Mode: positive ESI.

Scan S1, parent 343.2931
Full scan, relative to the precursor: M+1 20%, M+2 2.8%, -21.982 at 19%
101.0593: 13
109.1004: 20
114.0587: 12
135.0431: 15
165.1595: 18
168.0994: 28
183.1732: 75 (C12H23O+)
191.1039: 14
200.1263: 13
240.2052: 14
240.2308: 999 (C15H30NO+)
241.1208: 17
241.2335: 77
256.1869: 18
Annotation: Composition C19H39N2O3+; not identified further. Retention 16.9 min. Energy setting: 25.

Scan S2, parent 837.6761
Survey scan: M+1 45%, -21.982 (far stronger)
102.9260: 42
111.0799: 32
121.0979: 39
124.9984: 148
141.9244: 33
146.9806: 282 (C2H5NaO4P+)
184.0726: 999
185.0752: 111
262.2472: 31
360.3139: 39
419.3999: 25
587.4158: 33
652.6063: 41
653.5879: 35
Annotation: Composition C47H95N2NaO6P+; not identified further. Another ion of the same compound would help confirm this. Retention 13.3 min. Energy setting: 65.

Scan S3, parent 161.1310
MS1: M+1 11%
103.0532: 42 (C8H7+ (loss of C4H10))
105.0685: 286 (C8H9+ (loss of C4H8))
117.0652: 33
118.8426: 32
119.0846: 268 (C9H11+ (loss of C3H6))
133.1007: 270 (C10H13+ (loss of C2H4))
134.1018: 48
147.1113: 33
159.1149: 24
161.1306: 999 (C12H17+ precursor)
Annotation: Composition C12H17+; not identified further. Retention 12.1 min. Energy setting: 10.
Chance of each structure for C12H18O [M+H-H2O]+: 1-ethenyl-2-methyl-5-prop-1-en-2-ylcyclohex-2-en-1-ol, C=CC1(O)CC(C(=C)C)CC=C1C, p=0.13 | CC1(C)C2CC=C(C3(O)CC3)C1C2, p=0.07 | 3-(6,6-dimethyl-2-bicyclo[3.1.1]hept-2-enyl)prop-2-en-1-ol, CC1(C)C2CC=C(C=CCO)C1C2, p=0.04 | 4,7-dimethyl-2,3,4,4a,5,6-hexahydronaphthalen-2-ol, CC1=CC2=CC(O)CC(C)C2CC1, p=0.03 | other, p=0.73

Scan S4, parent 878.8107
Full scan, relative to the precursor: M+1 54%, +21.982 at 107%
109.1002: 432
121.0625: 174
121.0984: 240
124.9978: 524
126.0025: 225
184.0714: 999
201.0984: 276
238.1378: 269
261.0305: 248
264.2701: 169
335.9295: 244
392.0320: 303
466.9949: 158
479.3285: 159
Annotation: Not annotated. Retention 14.7 min. Energy setting: 68.

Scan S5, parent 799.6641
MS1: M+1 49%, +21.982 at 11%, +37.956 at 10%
104.1067: 104 (C5H14NO+)
105.0731: 31
109.1025: 46
124.9994: 205 (C2H6O4P+)
146.9804: 32
166.0631: 34
184.0721: 999 (C5H15NO4P+)
209.1630: 50 (C12H21N2O+)
210.1480: 60 (C12H20NO2+)
222.2250: 44
279.9753: 73
289.1285: 51 (C12H22N2O4P+)
687.2527: 32
746.2787: 35
Annotation: [M+H]+ of SM 41:2;O2, C46H91N2O6P. Retention 13.0 min. Energy setting: 62.

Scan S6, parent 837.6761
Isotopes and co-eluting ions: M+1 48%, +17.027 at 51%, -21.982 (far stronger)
104.1058: 62 (C5H14NO+)
105.0734: 38
111.0402: 20
121.1006: 32
123.1149: 19
124.9988: 229
146.9812: 354 (C2H5NaO4P+)
147.9822: 45
162.9375: 20
166.0661: 23
184.0724: 999
185.0747: 54
265.2641: 33
453.0446: 24
Annotation: Composition C47H95N2NaO6P+; not identified further. Another ion of the same compound would help confirm this. Retention 12.3 min. Energy setting: 65.

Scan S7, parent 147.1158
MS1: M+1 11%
103.0529: 41 (C8H7+ (loss of C3H8))
105.0693: 332 (C8H9+ (loss of C3H6))
106.0713: 85
107.0817: 69
115.0502: 26
117.0691: 64 (C9H9+ (loss of C2H6))
119.0839: 222 (C9H11+ (loss of C2H4))
121.0254: 48
121.1008: 14 (C9H13+ (loss of C2H2))
130.0679: 21
131.0846: 55 (C10H11+ (loss of CH4))
145.1030: 15
147.1156: 999 (C11H15+ precursor)
Annotation: Composition C11H15+; not identified further. Possibly formed in the source. Retention 12.1 min. Energy setting: 9.

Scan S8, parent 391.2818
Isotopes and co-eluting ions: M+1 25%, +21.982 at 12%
111.0444: 103 (C6H7O2+)
127.0747: 33
137.0949: 48 (C9H13O+)
142.9350: 38
149.0227: 999 (C8H5O3+)
150.0260: 138
182.1142: 31
185.0786: 42
186.8215: 30
207.0984: 37
234.8996: 31
294.2732: 33
315.0904: 29
360.2100: 45
Annotation: Composition C24H39O4+; not identified further. Class: Benzene and substituted derivatives. Retention 16.6 min. Energy setting: 29.
Chance of each structure for C24H38O4 [M+H]+: Dioctyl Phthalate, CCCCCCCCOC(=O)c1ccccc1C(=O)OCCCCCCCC, p=0.04 | Diisooctyl phthalate, CC(C)CCCCCOC(=O)c1ccccc1C(=O)OCCCCCC(C)C, p=0.04 | Di-n-2-propylpentylphthalate, CCCC(CCC)COC(=O)c1ccccc1C(=O)OCC(CCC)CCC, p=0.03 | other, p=0.89

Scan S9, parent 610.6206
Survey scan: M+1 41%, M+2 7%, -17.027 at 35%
120.0822: 22
148.9333: 21
195.0630: 40
199.0973: 21
212.1102: 22
281.2939: 57 (C18H37N2+)
282.2766: 979 (C18H36NO+)
283.2801: 37
299.3033: 65 (C18H39N2O+)
309.3247: 65 (C20H41N2+)
310.3081: 999 (C20H40NO+)
311.3104: 72
337.1626: 21
433.0782: 32
Annotation: Composition C38H80N3O2+; not identified further. Another ion of the same compound would help confirm this. Retention 13.5 min. Energy setting: 46.

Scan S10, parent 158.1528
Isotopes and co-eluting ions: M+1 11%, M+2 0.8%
100.0243: 13
102.0907: 384 (C5H12NO+ (loss of C4H8))
103.0956: 7
128.0821: 6
129.0191: 8
130.1216: 8
140.9592: 6
143.0225: 16
158.1525: 999 (C9H20NO+ precursor)
Annotation: Composition C9H20NO+; not identified further. Retention 16.4 min. Energy setting: 10.

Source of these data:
Organism: Homo sapiens
MS platform: Agilent 6550 QTOF
Method: RPLC positive mode
Clinical group: unexplained infertility
Material: follicular fluid
Sample: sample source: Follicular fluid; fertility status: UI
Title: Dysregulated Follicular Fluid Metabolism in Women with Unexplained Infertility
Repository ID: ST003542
